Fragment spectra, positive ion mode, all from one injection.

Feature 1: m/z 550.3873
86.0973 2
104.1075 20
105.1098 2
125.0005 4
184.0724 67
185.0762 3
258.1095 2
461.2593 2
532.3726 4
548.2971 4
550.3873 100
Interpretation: LPC 20:1, C28H56NO7P, [M+H]+; lysophosphatidylcholine by its class-specific fragments. Observed at 8.7 min.
Assigned peaks: 550.3873 C28H57NO7P+ precursor | 532.3726 C28H55NO6P+ (H2O lost) | 184.0724 C5H15NO4P+ | 125.0005 C2H6O4P+ | 104.1075 C5H14NO+

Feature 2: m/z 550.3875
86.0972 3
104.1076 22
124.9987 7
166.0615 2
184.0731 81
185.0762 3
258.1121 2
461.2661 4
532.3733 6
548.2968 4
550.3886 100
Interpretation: LPC 20:1, C28H56NO7P, [M+H]+; lysophosphatidylcholine by its class-specific fragments. Observed at 8.7 min.
Assigned peaks: 550.3886 C28H57NO7P+ precursor | 532.3733 C28H55NO6P+ (H2O lost) | 184.0731 C5H15NO4P+ | 124.9987 C2H6O4P+ | 104.1076 C5H14NO+ | 86.0972 C5H12N+

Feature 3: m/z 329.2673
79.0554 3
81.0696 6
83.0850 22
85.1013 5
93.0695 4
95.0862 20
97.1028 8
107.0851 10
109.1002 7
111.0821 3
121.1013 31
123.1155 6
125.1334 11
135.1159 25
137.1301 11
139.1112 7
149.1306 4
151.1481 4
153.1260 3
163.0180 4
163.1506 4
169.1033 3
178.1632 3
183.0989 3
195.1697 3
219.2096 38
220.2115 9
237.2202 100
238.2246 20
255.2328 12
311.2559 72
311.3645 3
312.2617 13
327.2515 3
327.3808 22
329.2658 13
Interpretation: Composition C19H37O4+; not identified further. Estimated probability 1.00. Observed at 8.7 min.
Assigned peaks: 329.2658 C19H37O4+ precursor | 311.2559 C19H35O3+ (H2O lost) | 255.2328 C16H31O2+ (C3H6O2 lost) | 237.2202 C16H29O+ (C3H8O3 lost) | 219.2096 C16H27+ | 149.1306 C11H17+ | 139.1112 C9H15O+ | 135.1159 C10H15+ | 125.1334 C9H17+ | 123.1155 C9H15+ | 121.1013 C9H13+ | 109.1002 C8H13+ | 107.0851 C8H11+ | 95.0862 C7H11+ | 93.0695 C7H9+ | 85.1013 C6H13+ | 83.0850 C6H11+ | 81.0696 C6H9+

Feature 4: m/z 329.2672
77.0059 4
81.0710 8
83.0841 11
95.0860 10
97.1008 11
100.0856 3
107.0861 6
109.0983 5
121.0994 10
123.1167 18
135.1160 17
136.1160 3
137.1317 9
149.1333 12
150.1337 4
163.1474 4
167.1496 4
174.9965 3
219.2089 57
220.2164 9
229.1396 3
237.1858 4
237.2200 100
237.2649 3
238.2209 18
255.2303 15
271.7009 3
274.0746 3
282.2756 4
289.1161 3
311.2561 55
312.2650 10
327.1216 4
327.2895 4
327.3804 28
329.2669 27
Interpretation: Composition C19H37O4+; not identified further. Estimated probability 1.00. Observed at 8.7 min.
Assigned peaks: 329.2669 C19H37O4+ precursor | 311.2561 C19H35O3+ (H2O lost) | 255.2303 C16H31O2+ (C3H6O2 lost) | 237.2200 C16H29O+ (C3H8O3 lost) | 219.2089 C16H27+ | 163.1474 C12H19+ | 149.1333 C11H17+ | 137.1317 C10H17+ | 135.1160 C10H15+ | 123.1167 C9H15+ | 121.0994 C9H13+ | 107.0861 C8H11+ | 97.1008 C7H13+ | 95.0860 C7H11+ | 83.0841 C6H11+ | 81.0710 C6H9+

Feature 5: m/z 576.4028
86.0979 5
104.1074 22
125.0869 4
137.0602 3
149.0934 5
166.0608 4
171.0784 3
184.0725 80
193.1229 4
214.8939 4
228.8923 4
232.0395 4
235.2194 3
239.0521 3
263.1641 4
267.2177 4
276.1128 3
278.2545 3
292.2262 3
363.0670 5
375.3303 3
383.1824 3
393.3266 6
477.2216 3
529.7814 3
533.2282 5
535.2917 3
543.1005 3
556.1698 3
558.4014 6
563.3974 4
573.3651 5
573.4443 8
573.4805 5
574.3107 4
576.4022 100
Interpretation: Level 3: LPC 22:2 | C30H58NO7P | [M+H]+. Observed at 8.9 min.
Assigned peaks: 576.4022 C30H59NO7P+ precursor | 292.2262 C18H30NO2+ | 263.1641 C16H23O3+ | 193.1229 C12H17O2+ | 184.0725 C5H15NO4P+ | 166.0608 C5H13NO3P+ | 104.1074 C5H14NO+

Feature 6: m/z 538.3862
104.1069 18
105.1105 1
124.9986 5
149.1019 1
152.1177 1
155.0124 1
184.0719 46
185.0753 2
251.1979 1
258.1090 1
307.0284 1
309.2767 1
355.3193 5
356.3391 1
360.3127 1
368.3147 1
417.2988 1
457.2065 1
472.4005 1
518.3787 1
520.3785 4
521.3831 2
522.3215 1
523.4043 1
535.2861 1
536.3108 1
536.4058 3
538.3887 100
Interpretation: Level 3: LPC 19:0 | C27H56NO7P | [M+H]+. Observed at 8.9 min.
Assigned peaks: 538.3887 C27H57NO7P+ precursor | 520.3785 C27H55NO6P+ (H2O lost) | 355.3193 C22H43O3+ | 184.0719 C5H15NO4P+ | 124.9986 C2H6O4P+ | 104.1069 C5H14NO+

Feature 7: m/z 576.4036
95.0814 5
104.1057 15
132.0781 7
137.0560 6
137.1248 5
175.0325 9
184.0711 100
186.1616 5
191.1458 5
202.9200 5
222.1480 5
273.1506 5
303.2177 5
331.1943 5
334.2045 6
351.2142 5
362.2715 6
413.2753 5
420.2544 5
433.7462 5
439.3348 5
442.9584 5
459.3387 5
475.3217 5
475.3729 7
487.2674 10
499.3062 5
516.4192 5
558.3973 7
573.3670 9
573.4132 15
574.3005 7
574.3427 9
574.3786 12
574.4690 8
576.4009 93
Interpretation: Level 3: LPC 22:2 | C30H58NO7P | [M+H]+. Observed at 9.0 min.
Assigned peaks: 576.4009 C30H59NO7P+ precursor | 475.3729 C30H51O4+ | 222.1480 C13H20NO2+ | 184.0711 C5H15NO4P+ | 104.1057 C5H14NO+

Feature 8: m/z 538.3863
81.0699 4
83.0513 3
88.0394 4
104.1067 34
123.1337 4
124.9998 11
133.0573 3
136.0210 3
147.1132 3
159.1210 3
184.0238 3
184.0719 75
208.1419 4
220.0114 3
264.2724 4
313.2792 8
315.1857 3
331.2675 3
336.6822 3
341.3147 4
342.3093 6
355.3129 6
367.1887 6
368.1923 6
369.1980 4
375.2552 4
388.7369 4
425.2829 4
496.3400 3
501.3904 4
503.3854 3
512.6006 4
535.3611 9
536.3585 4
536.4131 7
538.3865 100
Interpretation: Lipid: LPC 19:0 (C27H56NO7P, [M+H]+). Observed at 9.0 min.
Assigned peaks: 538.3865 C27H57NO7P+ precursor | 496.3400 C24H51NO7P+ (C3H6 lost) | 425.2829 C24H42O4P+ | 367.1887 C16H32O7P+ | 184.0719 C5H15NO4P+ | 124.9998 C2H6O4P+ | 104.1067 C5H14NO+ | 88.0394 C3H6NO2+ | 81.0699 C6H9+

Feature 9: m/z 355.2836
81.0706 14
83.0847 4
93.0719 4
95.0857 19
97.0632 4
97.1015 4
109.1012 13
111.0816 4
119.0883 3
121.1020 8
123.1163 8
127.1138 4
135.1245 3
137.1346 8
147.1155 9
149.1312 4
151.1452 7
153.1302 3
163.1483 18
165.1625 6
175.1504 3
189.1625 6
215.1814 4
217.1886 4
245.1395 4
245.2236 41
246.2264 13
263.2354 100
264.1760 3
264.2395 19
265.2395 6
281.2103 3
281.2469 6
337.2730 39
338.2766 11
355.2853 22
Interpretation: Tentative: MG 18:2 (C21H38O4, [M+H]+). Observed at 9.0 min.
Assigned peaks: 355.2853 C21H39O4+ precursor | 337.2730 C21H37O3+ (H2O lost) | 281.2469 C18H33O2+ (C3H6O2 lost) | 263.2354 C18H31O+ (C3H8O3 lost) | 245.2236 C18H29+ | 189.1625 C14H21+ | 165.1625 C12H21+ | 163.1483 C12H19+ | 149.1312 C11H17+ | 147.1155 C11H15+ | 123.1163 C9H15+ | 121.1020 C9H13+ | 109.1012 C8H13+ | 97.1015 C7H13+ | 97.0632 C6H9O+ | 95.0857 C7H11+ | 83.0847 C6H11+ | 81.0706 C6H9+

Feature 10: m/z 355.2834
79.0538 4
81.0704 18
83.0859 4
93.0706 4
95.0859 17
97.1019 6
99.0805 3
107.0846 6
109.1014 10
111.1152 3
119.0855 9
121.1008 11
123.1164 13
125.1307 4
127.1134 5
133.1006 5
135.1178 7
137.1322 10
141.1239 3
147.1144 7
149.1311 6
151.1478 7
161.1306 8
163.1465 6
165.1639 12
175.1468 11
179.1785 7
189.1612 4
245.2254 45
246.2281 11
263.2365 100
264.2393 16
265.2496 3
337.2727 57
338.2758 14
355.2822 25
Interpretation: [M+H]+ of MG 18:2, C21H38O4; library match, given at the level the spectrum supports. Observed at 9.0 min.
Assigned peaks: 355.2822 C21H39O4+ precursor | 337.2727 C21H37O3+ (H2O lost) | 265.2496 C18H33O+ (C3H6O3 lost) | 263.2365 C18H31O+ (C3H8O3 lost) | 245.2254 C18H29+ | 179.1785 C13H23+ | 175.1468 C13H19+ | 165.1639 C12H21+ | 163.1465 C12H19+ | 161.1306 C12H17+ | 151.1478 C11H19+ | 149.1311 C11H17+ | 137.1322 C10H17+ | 135.1178 C10H15+ | 133.1006 C10H13+ | 125.1307 C9H17+ | 123.1164 C9H15+ | 121.1008 C9H13+ | 119.0855 C9H11+ | 111.1152 C8H15+ | 109.1014 C8H13+ | 107.0846 C8H11+ | 99.0805 C6H11O+ | 97.1019 C7H13+ | 95.0859 C7H11+ | 93.0706 C7H9+ | 83.0859 C6H11+ | 81.0704 C6H9+ | 79.0538 C6H7+

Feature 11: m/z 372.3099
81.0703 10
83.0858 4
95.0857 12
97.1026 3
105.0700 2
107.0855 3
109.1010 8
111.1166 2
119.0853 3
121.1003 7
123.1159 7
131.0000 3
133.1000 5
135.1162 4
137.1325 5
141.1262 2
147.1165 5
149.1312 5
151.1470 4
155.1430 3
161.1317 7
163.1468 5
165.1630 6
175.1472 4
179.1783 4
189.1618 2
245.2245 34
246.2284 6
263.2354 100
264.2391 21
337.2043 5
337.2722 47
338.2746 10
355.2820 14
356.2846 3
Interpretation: Composition C21H42NO4+; not identified further. Estimated probability 1.00. Observed at 9.0 min.
Assigned peaks: 355.2820 C21H39O4+ (NH3 lost) | 337.2722 C21H37O3+ (H2O + NH3 lost) | 263.2354 C18H31O+ | 245.2245 C18H29+ | 179.1783 C13H23+ | 175.1472 C13H19+ | 165.1630 C12H21+ | 163.1468 C12H19+ | 161.1317 C12H17+ | 151.1470 C11H19+ | 149.1312 C11H17+ | 147.1165 C11H15+ | 137.1325 C10H17+ | 133.1000 C10H13+ | 123.1159 C9H15+ | 121.1003 C9H13+ | 109.1010 C8H13+ | 95.0857 C7H11+ | 83.0858 C6H11+ | 81.0703 C6H9+

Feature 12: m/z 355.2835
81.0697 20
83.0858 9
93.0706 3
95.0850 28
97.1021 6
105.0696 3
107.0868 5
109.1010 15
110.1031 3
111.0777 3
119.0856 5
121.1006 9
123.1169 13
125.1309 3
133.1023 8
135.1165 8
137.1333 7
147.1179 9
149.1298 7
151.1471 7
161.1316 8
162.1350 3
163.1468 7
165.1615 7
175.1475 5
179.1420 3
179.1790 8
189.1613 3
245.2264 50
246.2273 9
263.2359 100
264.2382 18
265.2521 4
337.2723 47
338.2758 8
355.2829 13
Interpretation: Lipid MG 18:2 (C21H38O4, [M+H]+), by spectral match. Observed at 9.1 min.
Assigned peaks: 355.2829 C21H39O4+ precursor | 337.2723 C21H37O3+ (H2O lost) | 265.2521 C18H33O+ (C3H6O3 lost) | 263.2359 C18H31O+ (C3H8O3 lost) | 245.2264 C18H29+ | 179.1790 C13H23+ | 179.1420 C12H19O+ | 175.1475 C13H19+ | 163.1468 C12H19+ | 161.1316 C12H17+ | 151.1471 C11H19+ | 137.1333 C10H17+ | 135.1165 C10H15+ | 125.1309 C9H17+ | 123.1169 C9H15+ | 121.1006 C9H13+ | 119.0856 C9H11+ | 109.1010 C8H13+ | 105.0696 C8H9+ | 97.1021 C7H13+ | 95.0850 C7H11+ | 93.0706 C7H9+ | 83.0858 C6H11+ | 81.0697 C6H9+

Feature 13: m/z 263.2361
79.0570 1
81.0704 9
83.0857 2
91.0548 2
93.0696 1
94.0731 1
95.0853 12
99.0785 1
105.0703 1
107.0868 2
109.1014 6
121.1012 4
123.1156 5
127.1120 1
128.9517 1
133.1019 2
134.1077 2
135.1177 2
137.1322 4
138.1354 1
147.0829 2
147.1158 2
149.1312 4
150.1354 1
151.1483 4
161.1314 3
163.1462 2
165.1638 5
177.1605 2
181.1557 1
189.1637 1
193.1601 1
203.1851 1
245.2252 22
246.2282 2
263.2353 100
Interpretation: Composition C18H31O+; not identified further. Likely class: Fatty Acyls. Possibly formed in the source. Estimated probability 1.00. Co-elutes with scan 9, which gives this ion as a fragment: possibly formed in the source. Observed at 9.1 min.
Assigned peaks: 263.2353 C18H31O+ precursor | 245.2252 C18H29+ (H2O lost) | 189.1637 C14H21+ (C4H10O lost) | 165.1638 C12H21+ (C6H10O lost) | 163.1462 C12H19+ | 161.1314 C12H17+ | 151.1483 C11H19+ | 149.1312 C11H17+ | 147.1158 C11H15+ | 137.1322 C10H17+ | 135.1177 C10H15+ | 133.1019 C10H13+ | 127.1120 C8H15O+ | 123.1156 C9H15+ | 121.1012 C9H13+ | 109.1014 C8H13+ | 105.0703 C8H9+ | 95.0853 C7H11+ | 93.0696 C7H9+ | 91.0548 C7H7+ | 83.0857 C6H11+ | 81.0704 C6H9+

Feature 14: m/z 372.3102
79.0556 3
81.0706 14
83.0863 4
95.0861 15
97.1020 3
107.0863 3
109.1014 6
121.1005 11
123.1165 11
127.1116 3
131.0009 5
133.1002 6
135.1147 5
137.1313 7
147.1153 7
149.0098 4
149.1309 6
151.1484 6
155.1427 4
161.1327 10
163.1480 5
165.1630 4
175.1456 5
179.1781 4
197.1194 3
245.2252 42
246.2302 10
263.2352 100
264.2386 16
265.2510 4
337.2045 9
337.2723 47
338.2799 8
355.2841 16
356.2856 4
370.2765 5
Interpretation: Composition C21H42NO4+; not identified further. Estimated probability 1.00. Observed at 9.1 min.
Assigned peaks: 355.2841 C21H39O4+ (NH3 lost) | 337.2723 C21H37O3+ (H2O + NH3 lost) | 265.2510 C18H33O+ | 263.2352 C18H31O+ | 245.2252 C18H29+ | 179.1781 C13H23+ | 165.1630 C12H21+ | 163.1480 C12H19+ | 161.1327 C12H17+ | 151.1484 C11H19+ | 149.1309 C11H17+ | 147.1153 C11H15+ | 137.1313 C10H17+ | 133.1002 C10H13+ | 123.1165 C9H15+ | 121.1005 C9H13+ | 109.1014 C8H13+ | 95.0861 C7H11+ | 81.0706 C6H9+

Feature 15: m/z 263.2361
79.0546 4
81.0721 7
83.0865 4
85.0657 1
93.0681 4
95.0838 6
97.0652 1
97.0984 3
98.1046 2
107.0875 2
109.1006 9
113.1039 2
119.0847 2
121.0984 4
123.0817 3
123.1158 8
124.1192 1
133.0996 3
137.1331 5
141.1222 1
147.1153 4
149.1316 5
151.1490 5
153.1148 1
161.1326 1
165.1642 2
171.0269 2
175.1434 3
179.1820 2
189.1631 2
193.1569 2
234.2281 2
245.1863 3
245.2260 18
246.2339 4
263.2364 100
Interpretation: Composition C18H31O+; not identified further. Possibly formed in the source. Estimated probability 1.00. Observed at 9.1 min.
Assigned peaks: 263.2364 C18H31O+ precursor | 245.2260 C18H29+ (H2O lost) | 193.1569 C13H21O+ (C5H10 lost) | 189.1631 C14H21+ (C4H10O lost) | 165.1642 C12H21+ (C6H10O lost) | 161.1326 C12H17+ | 151.1490 C11H19+ | 149.1316 C11H17+ | 147.1153 C11H15+ | 137.1331 C10H17+ | 133.0996 C10H13+ | 123.1158 C9H15+ | 119.0847 C9H11+ | 109.1006 C8H13+ | 97.0652 C6H9O+ | 85.0657 C5H9O+ | 83.0865 C6H11+ | 79.0546 C6H7+

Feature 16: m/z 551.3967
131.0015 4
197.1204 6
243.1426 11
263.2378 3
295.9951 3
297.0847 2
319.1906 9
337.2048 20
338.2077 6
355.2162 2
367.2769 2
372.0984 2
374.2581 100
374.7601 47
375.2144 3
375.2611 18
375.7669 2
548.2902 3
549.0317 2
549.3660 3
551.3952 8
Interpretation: Unassigned. Observed at 9.1 min.

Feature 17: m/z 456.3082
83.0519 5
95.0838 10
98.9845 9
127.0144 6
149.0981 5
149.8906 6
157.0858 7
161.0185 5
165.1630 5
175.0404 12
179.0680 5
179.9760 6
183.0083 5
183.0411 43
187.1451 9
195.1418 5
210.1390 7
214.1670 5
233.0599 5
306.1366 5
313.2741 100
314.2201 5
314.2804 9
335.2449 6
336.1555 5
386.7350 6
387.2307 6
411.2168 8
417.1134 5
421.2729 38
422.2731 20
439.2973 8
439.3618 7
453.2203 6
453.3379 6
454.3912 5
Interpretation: Composition C21H47NO7P+; not identified further. This ion alone may not settle the call. Estimated probability 0.93. Observed at 9.3 min.
Assigned peaks: 421.2729 C21H42O6P+ (H2O + NH3 lost) | 313.2741 C19H37O3+ | 183.0411 C5H12O5P+ | 165.1630 C12H21+ | 157.0858 C8H13O3+ | 127.0144 C2H8O4P+ | 98.9845 H4O4P+ | 95.0838 C7H11+

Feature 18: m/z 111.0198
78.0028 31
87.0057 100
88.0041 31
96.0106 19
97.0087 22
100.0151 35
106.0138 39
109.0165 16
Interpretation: No confident match or formula. Observed at 9.3 min.

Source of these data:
Organism or sample type: Mus musculus
Mass spectrometer: maXis
Study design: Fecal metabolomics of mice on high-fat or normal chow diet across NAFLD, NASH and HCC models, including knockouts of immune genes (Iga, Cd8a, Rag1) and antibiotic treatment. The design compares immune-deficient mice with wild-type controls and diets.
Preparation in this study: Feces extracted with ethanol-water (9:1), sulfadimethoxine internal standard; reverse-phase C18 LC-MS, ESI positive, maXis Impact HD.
Time: 6 months
Health: NASH, obesity
Material: feces
Extract: ethanol-water (9:1)
Antibiotics: none
Method: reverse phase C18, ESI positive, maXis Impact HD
Genotype: wild type
Treatment: high-fat diet
Strain: C57Bl/6
Title: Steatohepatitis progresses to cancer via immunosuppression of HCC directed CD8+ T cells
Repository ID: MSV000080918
